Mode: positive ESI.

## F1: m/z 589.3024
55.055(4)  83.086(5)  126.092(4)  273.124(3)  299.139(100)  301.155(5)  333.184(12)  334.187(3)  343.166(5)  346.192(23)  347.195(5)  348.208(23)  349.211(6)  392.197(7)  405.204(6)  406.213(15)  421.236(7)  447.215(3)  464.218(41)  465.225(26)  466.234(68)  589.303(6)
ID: Likely formula C33H40N4O6 ([M+H]+, ion C33H41N4O6+). Class: Tetrapyrroles and derivatives. Confidence 0.97. Observed at 226 s.
Fragment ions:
  55.055: C4H7+
  83.086: C6H11+
  126.092: C7H12NO+
  299.139: C17H19N2O3+
  301.155: C17H21N2O3+
  333.184: C21H23N3O+•
  343.166: C19H23N2O4+
  346.192: C22H24N3O+
  348.208: C22H26N3O+
  392.197: C23H26N3O3+ (loss of C10H15NO3)
  405.204: C21H29N2O6+ (loss of C12H12N2)
  406.213: C24H28N3O3+ (loss of C9H13NO3)
  464.218: C26H30N3O5+ (loss of C7H11NO)
  466.234: C26H32N3O5+ (loss of C7H9NO)
  589.303: precursor

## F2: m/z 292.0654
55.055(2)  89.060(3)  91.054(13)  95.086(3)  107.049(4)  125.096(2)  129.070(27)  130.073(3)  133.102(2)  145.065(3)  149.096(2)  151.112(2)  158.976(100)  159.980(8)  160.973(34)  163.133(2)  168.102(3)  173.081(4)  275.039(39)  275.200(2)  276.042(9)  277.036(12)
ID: The ion is C16H16Cl2N+. Confidence 0.99. Observed at 237 s.
Fragment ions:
  91.054: C7H7+
  129.070: C10H9+ (loss of C6H7Cl2N)
  158.976: C7H5Cl2+ (loss of C9H11N)
  275.039: C16H13Cl2+ (loss of NH3)

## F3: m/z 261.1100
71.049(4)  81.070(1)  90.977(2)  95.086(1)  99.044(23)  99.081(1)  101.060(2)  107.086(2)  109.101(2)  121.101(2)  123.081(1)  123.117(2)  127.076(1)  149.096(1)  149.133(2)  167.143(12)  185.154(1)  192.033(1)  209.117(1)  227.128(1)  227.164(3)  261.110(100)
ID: Likely formula C13H18O4 ([M+Na]+, ion C13H18NaO4+). Class: Benzene and substituted derivatives. This ion alone may not settle the call. Confidence 0.92. Observed at 238 s.
Fragment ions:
  71.049: C4H7O+ (loss of C9H11NaO3)
  81.070: C6H9+ (loss of C7H9NaO4)
  95.086: C7H11+ (loss of C6H7NaO4)
  99.044: C5H7O2+ (loss of C8H11NaO2)
  99.081: C6H11O+ (loss of C7H7NaO3)
  101.060: C5H9O2+ (loss of C8H9NaO2)
  107.086: C8H11+ (loss of C5H7NaO4)
  109.101: C8H13+ (loss of C5H5NaO4)
  121.101: C9H13+ (loss of C4H5NaO4)
  123.081: C8H11O+ (loss of C5H7NaO3)
  123.117: C9H15+ (loss of C4H3NaO4)
  127.076: C7H11O2+ (loss of C6H7NaO2)
  149.096: C10H13O+ (loss of C3H5NaO3)
  149.133: C11H17+ (loss of C2HNaO4)
  209.117: C12H17O3+ (loss of CHNaO)
  261.110: precursor

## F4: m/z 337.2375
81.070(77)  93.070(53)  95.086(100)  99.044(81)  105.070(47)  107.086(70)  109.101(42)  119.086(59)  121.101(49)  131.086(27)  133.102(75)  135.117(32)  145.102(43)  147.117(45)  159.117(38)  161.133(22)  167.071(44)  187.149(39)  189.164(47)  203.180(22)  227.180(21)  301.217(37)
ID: The ion is C20H33O4+. Confidence 1.00. Observed at 223 s.
Fragment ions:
  81.070: C6H9+
  93.070: C7H9+
  95.086: C7H11+
  99.044: C5H7O2+
  105.070: C8H9+
  107.086: C8H11+
  109.101: C8H13+
  119.086: C9H11+
  121.101: C9H13+
  131.086: C10H11+
  133.102: C10H13+
  135.117: C10H15+
  145.102: C11H13+ (loss of C9H20O4)
  147.117: C11H15+ (loss of C9H18O4)
  159.117: C12H15+ (loss of C8H18O4)
  161.133: C12H17+ (loss of C8H16O4)
  167.071: C9H11O3+ (loss of C11H22O)
  187.149: C14H19+ (loss of C6H14O4)
  189.164: C14H21+ (loss of C6H12O4)
  203.180: C15H23+ (loss of C5H10O4)
  227.180: C17H23+ (loss of C3H10O4)
  301.217: C20H29O2+ (loss of 2 H2O)

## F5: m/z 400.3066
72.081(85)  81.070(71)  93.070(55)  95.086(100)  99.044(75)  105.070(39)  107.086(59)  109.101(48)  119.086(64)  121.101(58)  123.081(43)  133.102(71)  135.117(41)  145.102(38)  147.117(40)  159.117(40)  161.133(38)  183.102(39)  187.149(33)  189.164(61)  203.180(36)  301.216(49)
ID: Ion formula probably C22H42NO5+. Confidence 0.86. Observed at 223 s.
Fragment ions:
  72.081: C4H10N+
  81.070: C6H9+
  93.070: C7H9+
  95.086: C7H11+
  99.044: C5H7O2+
  105.070: C8H9+
  107.086: C8H11+
  109.101: C8H13+
  119.086: C9H11+
  121.101: C9H13+
  123.081: C8H11O+
  133.102: C10H13+
  135.117: C10H15+
  145.102: C11H13+
  147.117: C11H15+
  159.117: C12H15+
  161.133: C12H17+
  183.102: C10H15O3+
  187.149: C14H19+
  189.164: C14H21+
  203.180: C15H23+ (loss of C7H19NO5)
  301.216: C20H29O2+ (loss of C2H13NO3)

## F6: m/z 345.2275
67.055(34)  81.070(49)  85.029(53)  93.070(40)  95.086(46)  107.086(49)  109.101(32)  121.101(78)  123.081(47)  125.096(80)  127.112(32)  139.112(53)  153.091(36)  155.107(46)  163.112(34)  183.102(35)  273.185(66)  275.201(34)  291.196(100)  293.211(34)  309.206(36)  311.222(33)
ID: The ion is C18H33O6+. Confidence 0.99. Observed at 219 s.
Fragment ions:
  67.055: C5H7+
  81.070: C6H9+
  85.029: C4H5O2+
  93.070: C7H9+
  95.086: C7H11+
  107.086: C8H11+
  109.101: C8H13+
  121.101: C9H13+
  123.081: C8H11O+
  125.096: C8H13O+
  127.112: C8H15O+
  139.112: C9H15O+
  153.091: C9H13O2+ (loss of C9H20O4)
  155.107: C9H15O2+ (loss of C9H18O4)
  163.112: C11H15O+ (loss of C7H18O5)
  183.102: C10H15O3+ (loss of C8H18O3)
  273.185: C18H25O2+ (loss of H8O4)
  291.196: C18H27O3+ (loss of 3 H2O)
  309.206: C18H29O4+ (loss of 2 H2O)

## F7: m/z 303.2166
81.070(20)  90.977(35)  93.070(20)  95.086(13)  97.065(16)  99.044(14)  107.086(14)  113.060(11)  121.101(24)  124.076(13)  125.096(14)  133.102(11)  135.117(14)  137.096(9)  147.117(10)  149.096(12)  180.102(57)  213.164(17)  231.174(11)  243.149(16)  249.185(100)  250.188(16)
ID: Likely formula C16H30O5 ([M+H]+, ion C16H31O5+). Class: Fatty Acyls. Confidence 0.95. Observed at 237 s.
Fragment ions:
  81.070: C6H9+
  93.070: C7H9+
  95.086: C7H11+
  97.065: C6H9O+
  99.044: C5H7O2+
  107.086: C8H11+ (loss of C8H20O5)
  113.060: C6H9O2+ (loss of C10H22O3)
  121.101: C9H13+ (loss of C7H18O5)
  125.096: C8H13O+ (loss of C8H18O4)
  133.102: C10H13+ (loss of C6H18O5)
  135.117: C10H15+ (loss of C6H16O5)
  137.096: C9H13O+ (loss of C7H18O4)
  147.117: C11H15+ (loss of C5H16O5)
  149.096: C10H13O+ (loss of C6H18O4)
  213.164: C16H21+ (loss of H10O5)
  231.174: C16H23O+ (loss of H8O4)
  249.185: C16H25O2+ (loss of 3 H2O)

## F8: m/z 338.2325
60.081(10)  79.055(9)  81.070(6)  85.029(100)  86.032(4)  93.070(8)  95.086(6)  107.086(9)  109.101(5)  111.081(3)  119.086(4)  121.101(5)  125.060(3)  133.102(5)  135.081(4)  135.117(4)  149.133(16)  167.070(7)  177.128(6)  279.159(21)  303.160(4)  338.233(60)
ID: Lipid: CAR 12:3 (C19H31NO4, [M+H]+). The chain is known only by its carbons and double bonds. Observed at 228 s.
Fragment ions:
  60.081: C3H10N+
  79.055: C6H7+
  81.070: C6H9+
  85.029: C4H5O2+
  93.070: C7H9+
  95.086: C7H11+
  107.086: C8H11+
  109.101: C8H13+
  121.101: C9H13+
  133.102: C10H13+
  135.081: C9H11O+
  149.133: C11H17+ (loss of C8H15NO4)
  167.070: C9H11O3+ (loss of C10H21NO)
  177.128: C12H17O+ (loss of C7H15NO3)
  279.159: C16H23O4+ (loss of C3H9N)
  338.233: precursor

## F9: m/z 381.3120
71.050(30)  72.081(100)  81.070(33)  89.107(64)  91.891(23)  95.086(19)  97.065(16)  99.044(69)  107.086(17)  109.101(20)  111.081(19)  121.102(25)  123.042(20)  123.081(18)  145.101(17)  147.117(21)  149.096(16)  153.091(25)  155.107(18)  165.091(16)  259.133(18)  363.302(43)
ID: Ion formula probably C22H41N2O3+. Confidence 0.90. Observed at 220 s.
Fragment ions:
  71.050: C4H7O+
  72.081: C4H10N+
  81.070: C6H9+
  89.107: C4H13N2+
  95.086: C7H11+
  97.065: C6H9O+
  99.044: C5H7O2+
  107.086: C8H11+
  109.101: C8H13+
  111.081: C7H11O+
  121.102: C9H13+
  123.081: C8H11O+
  145.101: C11H13+
  147.117: C11H15+
  149.096: C10H13O+
  153.091: C9H13O2+
  155.107: C9H15O2+
  165.091: C10H13O2+
  363.302: C22H39N2O2+ (loss of H2O)

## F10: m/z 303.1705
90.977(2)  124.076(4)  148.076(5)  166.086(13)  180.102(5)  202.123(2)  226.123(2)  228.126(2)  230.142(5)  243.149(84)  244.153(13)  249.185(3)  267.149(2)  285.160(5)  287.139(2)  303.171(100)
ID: The ion is C17H23N2O3+. Confidence 0.99. Observed at 240 s.
Fragment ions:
  124.076: C7H10NO+ (loss of C10H13NO2)
  148.076: C9H10NO+ (loss of C8H13NO2)
  166.086: C9H12NO2+ (loss of C8H11NO)
  180.102: C10H14NO2+ (loss of C7H9NO)
  243.149: C15H19N2O+ (loss of C2H4O2)
  285.160: C17H21N2O2+ (loss of H2O)
  303.171: precursor

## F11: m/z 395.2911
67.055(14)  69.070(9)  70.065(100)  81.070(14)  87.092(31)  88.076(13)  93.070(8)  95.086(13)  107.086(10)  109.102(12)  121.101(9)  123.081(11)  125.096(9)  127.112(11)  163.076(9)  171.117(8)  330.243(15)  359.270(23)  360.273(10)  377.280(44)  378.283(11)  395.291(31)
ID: Likely formula C22H38N2O4 ([M+H]+, ion C22H39N2O4+). Confidence 0.80. Observed at 235 s.
Fragment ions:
  67.055: C5H7+
  69.070: C5H9+
  70.065: C4H8N+
  81.070: C6H9+
  87.092: C4H11N2+
  88.076: C4H10NO+
  93.070: C7H9+
  95.086: C7H11+
  107.086: C8H11+
  109.102: C8H13+
  121.101: C9H13+
  123.081: C8H11O+
  125.096: C8H13O+
  127.112: C8H15O+
  163.076: C10H11O2+
  171.117: C13H15+
  330.243: C21H32NO2+ (loss of CH7NO2)
  359.270: C22H35N2O2+ (loss of 2 H2O)
  377.280: C22H37N2O3+ (loss of H2O)
  395.291: precursor

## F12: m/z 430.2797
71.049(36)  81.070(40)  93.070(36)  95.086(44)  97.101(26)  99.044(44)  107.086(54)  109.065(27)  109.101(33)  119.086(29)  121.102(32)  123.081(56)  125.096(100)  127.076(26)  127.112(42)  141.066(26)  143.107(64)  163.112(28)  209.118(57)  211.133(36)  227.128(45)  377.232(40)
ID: Likely formula C22H36O7 ([M+NH4]+, ion C22H40NO7+). Confidence 0.96. Observed at 232 s.
Fragment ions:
  71.049: C4H7O+
  81.070: C6H9+
  93.070: C7H9+
  95.086: C7H11+
  97.101: C7H13+
  99.044: C5H7O2+
  107.086: C8H11+
  109.065: C7H9O+
  109.101: C8H13+
  119.086: C9H11+
  121.102: C9H13+
  123.081: C8H11O+
  125.096: C8H13O+
  127.076: C7H11O2+
  127.112: C8H15O+
  143.107: C8H15O2+
  163.112: C11H15O+
  209.118: C12H17O3+
  211.133: C12H19O3+
  227.128: C12H19O4+
  377.232: C22H33O5+ (loss of 2 H2O + NH3)

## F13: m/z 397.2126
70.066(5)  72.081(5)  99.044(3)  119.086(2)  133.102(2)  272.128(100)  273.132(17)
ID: The ion is C23H29N2O4+. Confidence 0.97. Observed at 223 s.
Fragment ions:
  70.066: C4H8N+
  72.081: C4H10N+
  272.128: C16H18NO3+ (loss of C7H11NO)

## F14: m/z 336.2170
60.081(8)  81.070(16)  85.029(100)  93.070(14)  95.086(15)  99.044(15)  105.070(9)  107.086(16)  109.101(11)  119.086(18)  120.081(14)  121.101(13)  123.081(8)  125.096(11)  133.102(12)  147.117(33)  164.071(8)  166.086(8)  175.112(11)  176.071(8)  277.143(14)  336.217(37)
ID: The ion is C19H30NO4+. Confidence 0.99. Observed at 218 s.
Fragment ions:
  60.081: C3H10N+
  81.070: C6H9+
  85.029: C4H5O2+
  93.070: C7H9+
  95.086: C7H11+
  99.044: C5H7O2+
  105.070: C8H9+
  107.086: C8H11+
  109.101: C8H13+
  119.086: C9H11+
  120.081: C8H10N+
  121.101: C9H13+
  123.081: C8H11O+
  125.096: C8H13O+
  133.102: C10H13+
  147.117: C11H15+ (loss of C8H15NO4)
  164.071: C9H10NO2+ (loss of C10H20O2)
  166.086: C9H12NO2+ (loss of C10H18O2)
  175.112: C12H15O+ (loss of C7H15NO3)
  176.071: C10H10NO2+ (loss of C9H20O2)
  277.143: C16H21O4+ (loss of C3H9N)
  336.217: precursor

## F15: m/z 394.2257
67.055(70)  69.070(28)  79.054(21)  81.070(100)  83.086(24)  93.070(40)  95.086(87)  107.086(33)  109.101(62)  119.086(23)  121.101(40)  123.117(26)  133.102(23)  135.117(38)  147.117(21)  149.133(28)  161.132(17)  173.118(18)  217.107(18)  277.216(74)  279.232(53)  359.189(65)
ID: Likely formula C18H32O6S ([M+NH4]+, ion C18H36NO6S+). Class: Fatty Acyls. Confidence 0.91. Observed at 239 s.
Fragment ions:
  67.055: C5H7+
  69.070: C5H9+
  79.054: C6H7+
  81.070: C6H9+
  83.086: C6H11+
  93.070: C7H9+
  95.086: C7H11+
  107.086: C8H11+
  109.101: C8H13+
  119.086: C9H11+
  121.101: C9H13+
  123.117: C9H15+
  133.102: C10H13+
  135.117: C10H15+
  147.117: C11H15+
  149.133: C11H17+
  161.132: C12H17+
  173.118: C9H17O3+
  217.107: C10H17O5+ (loss of C8H19NOS)
  359.189: C18H31O5S+ (loss of H2O + NH3)

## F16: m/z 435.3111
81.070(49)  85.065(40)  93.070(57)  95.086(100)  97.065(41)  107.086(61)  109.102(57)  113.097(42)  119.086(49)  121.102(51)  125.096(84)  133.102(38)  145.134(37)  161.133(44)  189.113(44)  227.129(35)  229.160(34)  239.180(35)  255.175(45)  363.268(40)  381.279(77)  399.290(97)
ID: The ion is C26H43O5+. Confidence 0.95. Observed at 224 s.
Fragment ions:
  81.070: C6H9+
  85.065: C5H9O+
  93.070: C7H9+
  95.086: C7H11+
  97.065: C6H9O+
  107.086: C8H11+
  109.102: C8H13+
  113.097: C7H13O+
  119.086: C9H11+
  121.102: C9H13+
  125.096: C8H13O+
  133.102: C10H13+
  161.133: C12H17+
  189.113: C9H17O4+
  227.129: C12H19O4+
  229.160: C16H21O+
  239.180: C18H23+ (loss of C8H20O5)
  363.268: C26H35O+ (loss of H8O4)
  381.279: C26H37O2+ (loss of 3 H2O)
  399.290: C26H39O3+ (loss of 2 H2O)

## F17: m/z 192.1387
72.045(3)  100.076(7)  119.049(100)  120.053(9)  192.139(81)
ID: [M+H]+, C12H17NO, CCN(CC)C(=O)c1cccc(C)c1, DEET [level 2]. Observed at 240 s.
Fragment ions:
  72.045: C3H6NO+ (loss of C9H12)
  100.076: C5H10NO+ from *C(=O)N(CC)CC
  119.049: C8H7O+ from *C(=O)c1cccc(C)c1
  192.139: precursor

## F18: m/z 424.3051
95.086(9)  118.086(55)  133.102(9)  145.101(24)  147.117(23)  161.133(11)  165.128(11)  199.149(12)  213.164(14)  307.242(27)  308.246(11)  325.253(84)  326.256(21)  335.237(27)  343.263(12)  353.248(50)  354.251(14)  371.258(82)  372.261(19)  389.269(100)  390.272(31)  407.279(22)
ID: The ion is C24H42NO5+. Class: Steroids and steroid derivatives. Confidence 1.00. Observed at 239 s.
Fragment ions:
  95.086: C7H11+
  133.102: C10H13+
  145.101: C11H13+
  147.117: C11H15+
  161.133: C12H17+
  165.128: C11H17O+
  199.149: C15H19+
  213.164: C16H21+
  307.242: C23H31+ (loss of CH11NO5)
  325.253: C23H33O+ (loss of CH9NO4)
  335.237: C24H31O+ (loss of H11NO4)
  343.263: C23H35O2+ (loss of CH7NO3)
  353.248: C24H33O2+ (loss of H9NO3)
  371.258: C24H35O3+ (loss of 2 H2O + NH3)
  389.269: C24H37O4+ (loss of H2O + NH3)
  407.279: C24H39O5+ (loss of NH3)

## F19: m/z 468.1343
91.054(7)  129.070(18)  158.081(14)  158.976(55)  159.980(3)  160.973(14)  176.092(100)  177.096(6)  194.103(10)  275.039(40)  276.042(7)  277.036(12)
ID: Likely formula C23H27Cl2NO5 ([M+H]+, ion C23H28Cl2NO5+). Confidence 0.95. Observed at 223 s.
Fragment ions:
  91.054: C7H7+
  129.070: C10H9+
  158.081: C7H12NO3+
  158.976: C7H5Cl2+
  176.092: C7H14NO4+
  194.103: C7H16NO5+
  275.039: C16H13Cl2+ (loss of C7H15NO5)

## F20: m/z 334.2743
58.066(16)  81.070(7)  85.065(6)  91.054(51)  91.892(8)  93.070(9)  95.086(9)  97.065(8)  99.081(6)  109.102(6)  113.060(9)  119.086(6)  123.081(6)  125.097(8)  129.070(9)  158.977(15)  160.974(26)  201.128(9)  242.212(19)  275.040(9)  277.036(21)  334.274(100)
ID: The ion is C21H36NO2+. Confidence 0.90. Observed at 235 s.
Chance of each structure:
  pregnenolone, CC(=O)C1CCC2C3CC=C4CC(O)CCC4(C)C3CCC12C as [M+NH4]+ (8%)
  CC(=CCCC(C)=CCNC=O)CCC=C(C)CC(=O)CC(C)C as [M+H]+ (4%)
  CC(=CCNC=O)CCC=C(C)CCCC(C)=CC(=O)CC(C)C as [M+H]+ (3%)
  something else (85%)
Fragment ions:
  58.066: C3H8N+
  81.070: C6H9+
  85.065: C5H9O+
  91.054: C7H7+
  93.070: C7H9+
  95.086: C7H11+
  97.065: C6H9O+
  99.081: C6H11O+
  109.102: C8H13+
  113.060: C6H9O2+
  119.086: C9H11+
  123.081: C8H11O+
  125.097: C8H13O+
  129.070: C10H9+
  242.212: C14H28NO2+ (loss of C7H8)
  334.274: precursor

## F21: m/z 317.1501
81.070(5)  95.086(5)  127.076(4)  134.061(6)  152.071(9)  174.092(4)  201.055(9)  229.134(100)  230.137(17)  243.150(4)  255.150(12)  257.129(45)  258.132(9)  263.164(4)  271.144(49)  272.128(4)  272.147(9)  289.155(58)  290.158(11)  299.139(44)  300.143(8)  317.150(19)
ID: The ion is C17H21N2O4+. Class: Tetrapyrroles and derivatives. Confidence 1.00. Observed at 228 s.
Fragment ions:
  81.070: C6H9+
  95.086: C7H11+
  134.061: C8H8NO+ (loss of C9H13NO3)
  152.071: C8H10NO2+ (loss of C9H11NO2)
  201.055: C12H9O3+ (loss of C5H12N2O)
  229.134: C14H17N2O+ (loss of C3H4O3)
  255.150: C16H19N2O+ (loss of CH2O3)
  257.129: C15H17N2O2+ (loss of C2H4O2)
  271.144: C16H19N2O2+ (loss of CH2O2)
  272.128: C16H18NO3+ (loss of CH3NO)
  289.155: C16H21N2O3+ (loss of CO)
  299.139: C17H19N2O3+ (loss of H2O)
  317.150: precursor

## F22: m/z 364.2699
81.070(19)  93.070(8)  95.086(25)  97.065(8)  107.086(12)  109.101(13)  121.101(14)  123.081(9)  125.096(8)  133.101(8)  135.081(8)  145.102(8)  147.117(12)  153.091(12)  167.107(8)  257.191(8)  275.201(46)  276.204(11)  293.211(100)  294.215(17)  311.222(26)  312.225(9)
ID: Likely formula C18H34O6 ([M+NH4]+, ion C18H38NO6+). Confidence 0.98. Observed at 227 s.
Fragment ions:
  81.070: C6H9+
  93.070: C7H9+
  95.086: C7H11+
  97.065: C6H9O+
  107.086: C8H11+
  109.101: C8H13+
  121.101: C9H13+
  123.081: C8H11O+
  125.096: C8H13O+
  133.101: C10H13+
  135.081: C9H11O+
  145.102: C11H13+
  147.117: C11H15+
  153.091: C9H13O2+
  167.107: C10H15O2+ (loss of C8H23NO4)
  275.201: C18H27O2+ (loss of H11NO4)
  293.211: C18H29O3+ (loss of H9NO3)
  311.222: C18H31O4+ (loss of 2 H2O + NH3)

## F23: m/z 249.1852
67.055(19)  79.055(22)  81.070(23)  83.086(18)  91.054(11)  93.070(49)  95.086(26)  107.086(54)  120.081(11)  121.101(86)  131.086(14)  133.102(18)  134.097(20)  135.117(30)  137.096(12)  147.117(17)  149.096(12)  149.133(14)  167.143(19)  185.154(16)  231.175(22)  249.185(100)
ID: The ion is best explained as C16H25O2+. Observed at 237 s.
Fragment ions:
  67.055: C5H7+ (loss of C11H18O2)
  79.055: C6H7+ (loss of C10H18O2)
  81.070: C6H9+ (loss of C10H16O2)
  83.086: C6H11+ (loss of C10H14O2)
  91.054: C7H7+ (loss of C9H18O2)
  93.070: C7H9+ (loss of C9H16O2)
  95.086: C7H11+ (loss of C9H14O2)
  107.086: C8H11+ (loss of C8H14O2)
  121.101: C9H13+ (loss of C7H12O2)
  131.086: C10H11+ (loss of C6H14O2)
  133.102: C10H13+ (loss of C6H12O2)
  135.117: C10H15+ (loss of C6H10O2)
  137.096: C9H13O+ (loss of C7H12O)
  147.117: C11H15+ (loss of C5H10O2)
  149.096: C10H13O+ (loss of C6H12O)
  149.133: C11H17+ (loss of C5H8O2)
  167.143: C11H19O+ (loss of C5H6O)
  185.154: C11H21O2+ (loss of C5H4)
  231.175: C16H23O+ (loss of H2O)
  249.185: precursor

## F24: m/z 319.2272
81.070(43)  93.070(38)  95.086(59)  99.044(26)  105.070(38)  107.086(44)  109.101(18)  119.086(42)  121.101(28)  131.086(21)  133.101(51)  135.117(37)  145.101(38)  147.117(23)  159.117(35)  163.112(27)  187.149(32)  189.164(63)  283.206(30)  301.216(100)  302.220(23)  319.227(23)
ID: The ion is C20H31O3+. Confidence 1.00. Observed at 222 s.
Fragment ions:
  81.070: C6H9+
  93.070: C7H9+
  95.086: C7H11+
  99.044: C5H7O2+
  105.070: C8H9+
  107.086: C8H11+
  109.101: C8H13+
  119.086: C9H11+
  121.101: C9H13+ (loss of C11H18O3)
  131.086: C10H11+ (loss of C10H20O3)
  133.101: C10H13+ (loss of C10H18O3)
  135.117: C10H15+ (loss of C10H16O3)
  145.101: C11H13+ (loss of C9H18O3)
  147.117: C11H15+ (loss of C9H16O3)
  159.117: C12H15+ (loss of C8H16O3)
  163.112: C11H15O+ (loss of C9H16O2)
  187.149: C14H19+ (loss of C6H12O3)
  189.164: C14H21+ (loss of C6H10O3)
  283.206: C20H27O+ (loss of 2 H2O)
  301.216: C20H29O2+ (loss of H2O)
  319.227: precursor

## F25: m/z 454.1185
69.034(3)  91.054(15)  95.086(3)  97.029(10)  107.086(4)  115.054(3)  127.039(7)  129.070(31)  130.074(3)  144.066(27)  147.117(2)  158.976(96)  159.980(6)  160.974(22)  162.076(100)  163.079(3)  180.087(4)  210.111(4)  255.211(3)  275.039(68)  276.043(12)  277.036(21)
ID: Likely formula C22H25Cl2NO5 ([M+H]+, ion C22H26Cl2NO5+). Confidence 0.97. Observed at 220 s.
Chance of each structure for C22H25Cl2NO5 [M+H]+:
  OCC1OC(NC2CCC(c3ccc(Cl)c(Cl)c3)c3ccccc32)C(O)C(O)C1O (11%)
  O=C(CNC1CCC(c2ccc(Cl)c(Cl)c2)c2ccccc21)C(O)C(O)C(O)CO (in silico) (4%)
  something else (85%)
Fragment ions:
  91.054: C7H7+
  97.029: C5H5O2+
  107.086: C8H11+
  127.039: C6H7O3+
  129.070: C10H9+
  144.066: C6H10NO3+
  158.976: C7H5Cl2+
  162.076: C6H12NO4+
  275.039: C16H13Cl2+ (loss of C6H13NO5)

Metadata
Sample origin: Homo sapiens
Instrument: Q Exactive
Study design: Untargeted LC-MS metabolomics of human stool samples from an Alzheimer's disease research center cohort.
This injection: material: stool
Project: U19 Stanford ADRC Samples
Repository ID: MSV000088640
